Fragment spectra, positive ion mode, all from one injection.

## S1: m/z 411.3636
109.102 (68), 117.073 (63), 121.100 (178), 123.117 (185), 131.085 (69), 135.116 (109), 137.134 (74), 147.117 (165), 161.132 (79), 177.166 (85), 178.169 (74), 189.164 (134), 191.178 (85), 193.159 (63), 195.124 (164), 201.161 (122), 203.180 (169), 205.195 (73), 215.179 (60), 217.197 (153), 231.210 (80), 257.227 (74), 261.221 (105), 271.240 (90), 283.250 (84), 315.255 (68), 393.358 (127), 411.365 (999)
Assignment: Composition C29H47O+; not identified further. Retention time: 589 s.
Peaks:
- 109.102 C8H13+
- 121.100 C9H13+
- 123.117 C9H15+
- 131.085 C10H11+
- 135.116 C10H15+
- 147.117 C11H15+
- 161.132 C12H17+
- 189.164 C14H21+
- 191.178 C14H23+
- 193.159 C13H21O+
- 203.180 C15H23+
- 205.195 C15H25+
- 215.179 C16H23+
- 217.197 C16H25+
- 231.210 C17H27+
- 257.227 C19H29+
- 261.221 C18H29O+
- 271.240 C20H31+
- 411.365 C29H47O+ (precursor)

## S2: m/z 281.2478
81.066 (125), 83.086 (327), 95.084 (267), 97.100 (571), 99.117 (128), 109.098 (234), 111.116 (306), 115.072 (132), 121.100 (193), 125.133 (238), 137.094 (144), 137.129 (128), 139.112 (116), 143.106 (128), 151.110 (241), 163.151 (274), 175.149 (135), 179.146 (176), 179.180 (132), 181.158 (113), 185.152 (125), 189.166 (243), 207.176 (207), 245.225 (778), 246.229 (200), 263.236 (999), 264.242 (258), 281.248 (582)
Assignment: Composition C18H33O2+; not identified further. Retention time: 595 s.
Peaks:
- 83.086 C6H11+
- 97.100 C7H13+
- 99.117 C7H15+
- 111.116 C8H15+
- 125.133 C9H17+
- 139.112 C9H15O+
- 143.106 C8H15O2+
- 151.110 C10H15O+
- 179.180 C13H23+
- 181.158 C12H21O+
- 207.176 C14H23O+ loss of C4H10O
- 245.225 C18H29+ loss of 2 H2O
- 263.236 C18H31O+ loss of H2O
- 281.248 C18H33O2+ (precursor)

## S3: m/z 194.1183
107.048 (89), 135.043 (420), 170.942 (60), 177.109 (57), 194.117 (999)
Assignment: Composition C11H16NO2+; not identified further. Retention time: 604 s.
Peaks:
- 107.048 C7H7O+ loss of C4H9NO
- 135.043 C8H7O2+ loss of C3H9N
- 194.117 C11H16NO2+ (precursor)

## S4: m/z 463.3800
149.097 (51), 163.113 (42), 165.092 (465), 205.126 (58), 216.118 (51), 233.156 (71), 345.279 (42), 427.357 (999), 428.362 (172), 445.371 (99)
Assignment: Composition C29H51O4+; not identified further. Class: Prenol lipids. Retention time: 608 s.
Peaks:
- 149.097 C10H13O+
- 163.113 C11H15O+
- 165.092 C10H13O2+
- 345.279 C23H37O2+
- 427.357 C29H47O2+ loss of 2 H2O
- 445.371 C29H49O3+ loss of H2O

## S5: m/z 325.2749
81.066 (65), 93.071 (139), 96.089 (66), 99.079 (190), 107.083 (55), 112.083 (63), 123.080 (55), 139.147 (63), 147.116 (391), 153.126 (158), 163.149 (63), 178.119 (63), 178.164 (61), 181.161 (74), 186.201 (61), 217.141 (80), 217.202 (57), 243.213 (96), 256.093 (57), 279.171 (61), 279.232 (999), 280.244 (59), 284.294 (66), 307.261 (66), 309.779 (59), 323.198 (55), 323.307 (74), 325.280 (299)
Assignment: Composition C20H37O3+; not identified further. Retention time: 621 s.
Peaks:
- 93.071 C7H9+
- 99.079 C6H11O+
- 123.080 C8H11O+
- 139.147 C10H19+
- 147.116 C11H15+
- 153.126 C10H17O+
- 163.149 C12H19+
- 243.213 C18H27+ loss of C2H10O3
- 279.232 C18H31O2+ loss of C2H6O
- 307.261 C20H35O2+ loss of H2O

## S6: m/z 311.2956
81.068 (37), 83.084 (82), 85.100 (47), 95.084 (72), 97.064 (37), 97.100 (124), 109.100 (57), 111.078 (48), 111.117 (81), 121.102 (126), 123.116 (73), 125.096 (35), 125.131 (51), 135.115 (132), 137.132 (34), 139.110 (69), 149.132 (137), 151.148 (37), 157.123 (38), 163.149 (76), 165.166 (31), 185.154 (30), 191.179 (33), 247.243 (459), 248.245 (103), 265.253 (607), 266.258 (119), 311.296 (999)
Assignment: Likely formula C20H38O2 ([M+H]+, ion C20H39O2+). Class: Fatty Acyls. Retention time: 626 s.
Peaks:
- 97.064 C6H9O+
- 97.100 C7H13+
- 111.117 C8H15+
- 121.102 C9H13+
- 123.116 C9H15+
- 125.096 C8H13O+
- 137.132 C10H17+
- 149.132 C11H17+
- 151.148 C11H19+
- 157.123 C9H17O2+
- 163.149 C12H19+
- 185.154 C11H21O2+
- 247.243 C18H31+ loss of C2H8O2
- 265.253 C18H33O+ loss of C2H6O
- 311.296 C20H39O2+ (precursor)

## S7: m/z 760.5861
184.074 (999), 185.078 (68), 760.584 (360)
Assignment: [M+H]+ of PC 34:1, C42H82NO8P (rule-based lipid annotation). Retention time: 626 s.
Peaks:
- 184.074 C5H15NO4P+
- 760.584 C42H83NO8P+ (precursor)

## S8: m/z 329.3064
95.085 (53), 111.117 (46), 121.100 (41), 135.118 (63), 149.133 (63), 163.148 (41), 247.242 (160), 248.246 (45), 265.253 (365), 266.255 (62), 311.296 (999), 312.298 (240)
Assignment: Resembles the [M+H]+ spectrum of Methyl 12-hydroxyoctadecanoate (CCCCCCC(O)CCCCCCCCCCC(=O)OC, m/z 315.2894); the precursor differs by +CH2. Formula C20H40O3, [M+H]+. Reads as one more CH2 (methylated form or homolog). The scaffold is a hypothesis. Retention time: 627 s.
Peaks:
- 95.085 C7H11+
- 111.117 C8H15+
- 121.100 C9H13+
- 135.118 C10H15+
- 149.133 C11H17+
- 163.148 C12H19+
- 247.242 C18H31+ loss of C2H10O3
- 265.253 C18H33O+ loss of C2H8O2
- 311.296 C20H39O2+ loss of H2O

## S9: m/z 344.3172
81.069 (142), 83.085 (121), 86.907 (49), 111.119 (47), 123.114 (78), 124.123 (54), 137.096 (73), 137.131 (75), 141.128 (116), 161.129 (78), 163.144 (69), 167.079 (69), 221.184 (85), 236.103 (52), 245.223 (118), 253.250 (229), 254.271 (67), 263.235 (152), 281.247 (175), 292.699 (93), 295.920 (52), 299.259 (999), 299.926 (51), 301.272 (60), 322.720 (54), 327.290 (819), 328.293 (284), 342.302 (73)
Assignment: Likely formula C20H38O3 ([M+NH4]+, ion C20H42NO3+). Class: Fatty Acyls. Retention time: 640 s.
Peaks:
- 81.069 C6H9+
- 83.085 C6H11+
- 137.096 C9H13O+
- 137.131 C10H17+
- 141.128 C9H17O+
- 253.250 C17H33O+ loss of C3H9NO2
- 263.235 C18H31O+ loss of C2H11NO2
- 281.247 C18H33O2+ loss of C2H9NO
- 299.259 C18H35O3+ loss of C2H7N
- 301.272 C18H37O3+ loss of C2H5N
- 327.290 C20H39O3+ loss of NH3
Chance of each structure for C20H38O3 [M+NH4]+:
- ethyl 10-oxooctadecanoate, CCCCCCCCC(=O)CCCCCCCCC(=O)OCC 15%
- not listed 85%

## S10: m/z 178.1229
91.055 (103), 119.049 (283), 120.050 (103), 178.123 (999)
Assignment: Composition C11H16NO+; not identified further. Retention time: 643 s.
Peaks:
- 91.055 C7H7+ loss of C4H9NO
- 119.049 C8H7O+ loss of C3H9N
- 178.123 C11H16NO+ (precursor)

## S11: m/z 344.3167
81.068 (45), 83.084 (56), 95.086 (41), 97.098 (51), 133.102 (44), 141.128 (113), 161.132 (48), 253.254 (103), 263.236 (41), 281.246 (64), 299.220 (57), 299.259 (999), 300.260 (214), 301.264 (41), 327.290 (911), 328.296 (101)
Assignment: Composition C20H42NO3+; not identified further. Class: Fatty Acyls. Retention time: 643 s.
Peaks:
- 83.084 C6H11+
- 95.086 C7H11+
- 133.102 C10H13+
- 141.128 C9H17O+
- 161.132 C12H17+
- 253.254 C17H33O+ loss of C3H9NO2
- 263.236 C18H31O+ loss of C2H11NO2
- 281.246 C18H33O2+ loss of C2H9NO
- 299.259 C18H35O3+ loss of C2H7N
- 327.290 C20H39O3+ loss of NH3

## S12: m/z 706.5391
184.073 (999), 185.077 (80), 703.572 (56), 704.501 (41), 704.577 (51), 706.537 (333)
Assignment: [M+H]+ of PC 30:0, C38H76NO8P (rule-based lipid annotation). Sum composition; the individual chains are not resolved. Retention time: 647 s.
Peaks:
- 184.073 C5H15NO4P+
- 706.537 C38H77NO8P+ (precursor)

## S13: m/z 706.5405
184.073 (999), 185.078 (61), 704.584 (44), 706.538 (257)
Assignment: Level 3: PC 30:0 | C38H76NO8P | [M+H]+. Retention time: 648 s.
Peaks:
- 184.073 C5H15NO4P+
- 706.538 C38H77NO8P+ (precursor)

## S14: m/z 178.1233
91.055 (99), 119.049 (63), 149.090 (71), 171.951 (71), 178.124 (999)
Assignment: Composition C11H16NO+; not identified further. Retention time: 681 s.
Peaks:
- 91.055 C7H7+ loss of C4H9NO
- 119.049 C8H7O+ loss of C3H9N
- 178.124 C11H16NO+ (precursor)

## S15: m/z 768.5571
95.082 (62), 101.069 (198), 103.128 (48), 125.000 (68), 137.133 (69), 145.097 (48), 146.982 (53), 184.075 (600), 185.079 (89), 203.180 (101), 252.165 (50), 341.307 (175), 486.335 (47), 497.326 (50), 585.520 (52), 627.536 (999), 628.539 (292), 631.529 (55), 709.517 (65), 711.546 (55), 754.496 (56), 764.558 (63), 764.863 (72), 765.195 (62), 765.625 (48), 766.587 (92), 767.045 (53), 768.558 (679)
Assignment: Composition C43H79NO8P+; not identified further. Class: Glycerophospholipids. Retention time: 682 s.
Peaks:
- 125.000 C2H6O4P+
- 137.133 C10H17+
- 203.180 C15H23+
- 341.307 C21H41O3+
- 486.335 C26H49NO5P+
- 627.536 C41H71O4+
- 631.529 C40H71O5+
- 709.517 C41H74O7P+ loss of C2H5NO
- 768.558 C43H79NO8P+ (precursor)

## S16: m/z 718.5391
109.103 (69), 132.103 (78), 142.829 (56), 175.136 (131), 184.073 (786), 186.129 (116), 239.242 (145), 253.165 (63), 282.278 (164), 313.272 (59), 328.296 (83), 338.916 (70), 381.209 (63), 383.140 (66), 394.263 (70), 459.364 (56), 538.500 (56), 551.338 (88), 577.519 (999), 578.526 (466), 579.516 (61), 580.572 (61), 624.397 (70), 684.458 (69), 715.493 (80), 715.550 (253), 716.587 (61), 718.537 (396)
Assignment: Composition C39H77NO8P+; not identified further. Class: Glycerophospholipids. Retention time: 698 s.
Peaks:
- 132.103 C6H14NO2+
- 184.073 C5H15NO4P+
- 186.129 C13H16N+
- 282.278 C18H36NO+
- 313.272 C19H37O3+
- 538.500 C37H64NO+
- 577.519 C37H69O4+
- 578.526 C33H73NO4P+
- 718.537 C39H77NO8P+ (precursor)

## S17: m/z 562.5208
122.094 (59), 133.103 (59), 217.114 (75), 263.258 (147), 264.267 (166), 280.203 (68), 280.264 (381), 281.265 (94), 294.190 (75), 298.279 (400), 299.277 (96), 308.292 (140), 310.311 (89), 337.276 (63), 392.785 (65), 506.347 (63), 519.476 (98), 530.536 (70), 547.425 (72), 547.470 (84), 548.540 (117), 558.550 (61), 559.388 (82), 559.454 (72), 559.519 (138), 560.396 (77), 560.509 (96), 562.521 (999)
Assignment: Lipid: Cer 18:1;O2/18:2 (C36H67NO3, [M+H]+). Retention time: 735 s.
Peaks:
- 264.267 C18H34N+
- 280.264 C18H34NO+
- 308.292 C20H38NO+
- 310.311 C20H40NO+
- 337.276 C21H37O3+
- 519.476 C34H63O3+ loss of C2H5N
- 562.521 C36H68NO3+ (precursor)

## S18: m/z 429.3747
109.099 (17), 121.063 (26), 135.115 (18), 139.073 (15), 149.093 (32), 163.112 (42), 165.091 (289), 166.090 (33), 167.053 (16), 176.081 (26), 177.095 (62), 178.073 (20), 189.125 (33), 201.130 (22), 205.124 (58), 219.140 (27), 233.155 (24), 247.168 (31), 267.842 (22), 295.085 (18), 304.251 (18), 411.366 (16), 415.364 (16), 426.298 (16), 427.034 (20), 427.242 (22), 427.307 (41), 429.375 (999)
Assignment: Composition C29H49O2+; not identified further. Retention time: 780 s.
Peaks:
- 163.112 C11H15O+
- 165.091 C10H13O2+
- 233.155 C15H21O2+
- 247.168 C16H23O2+
- 429.375 C29H49O2+ (precursor)

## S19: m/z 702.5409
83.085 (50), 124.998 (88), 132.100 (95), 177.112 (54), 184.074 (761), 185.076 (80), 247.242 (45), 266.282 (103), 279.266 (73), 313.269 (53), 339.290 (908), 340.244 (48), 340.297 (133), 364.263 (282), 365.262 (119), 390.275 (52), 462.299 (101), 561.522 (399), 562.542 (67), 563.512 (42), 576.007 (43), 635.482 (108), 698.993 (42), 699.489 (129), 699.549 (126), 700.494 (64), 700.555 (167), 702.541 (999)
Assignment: Composition C39H77NO7P+; not identified further. Class: Glycerophospholipids. Retention time: 796 s.
Peaks:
- 83.085 C6H11+
- 184.074 C5H15NO4P+
- 247.242 C18H31+
- 266.282 C18H36N+
- 279.266 C19H35O+
- 339.290 C21H39O3+
- 390.275 C20H41NO4P+
- 462.299 C23H45NO6P+
- 561.522 C37H69O3+
- 563.512 C33H72O4P+
- 635.482 C38H68O5P+ loss of CH9NO2
- 702.541 C39H77NO7P+ (precursor)

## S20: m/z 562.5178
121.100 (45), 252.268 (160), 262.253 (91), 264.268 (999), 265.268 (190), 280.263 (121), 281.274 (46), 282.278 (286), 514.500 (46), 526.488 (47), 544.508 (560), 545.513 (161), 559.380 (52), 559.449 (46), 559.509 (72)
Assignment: Cer 18:1;O2/18:2, C36H67NO3, [M+H]+; ceramide by its class-specific fragments. Double-bond positions are not determined. Retention time: 797 s.
Peaks:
- 121.100 C9H13+
- 252.268 C17H34N+
- 262.253 C18H32N+
- 264.268 C18H34N+
- 280.263 C18H34NO+
- 282.278 C18H36NO+
- 514.500 C35H64NO+ loss of CH4O2
- 544.508 C36H66NO2+ loss of H2O

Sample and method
Organism: Mus musculus
Mass spectrometer: maXis
Preparation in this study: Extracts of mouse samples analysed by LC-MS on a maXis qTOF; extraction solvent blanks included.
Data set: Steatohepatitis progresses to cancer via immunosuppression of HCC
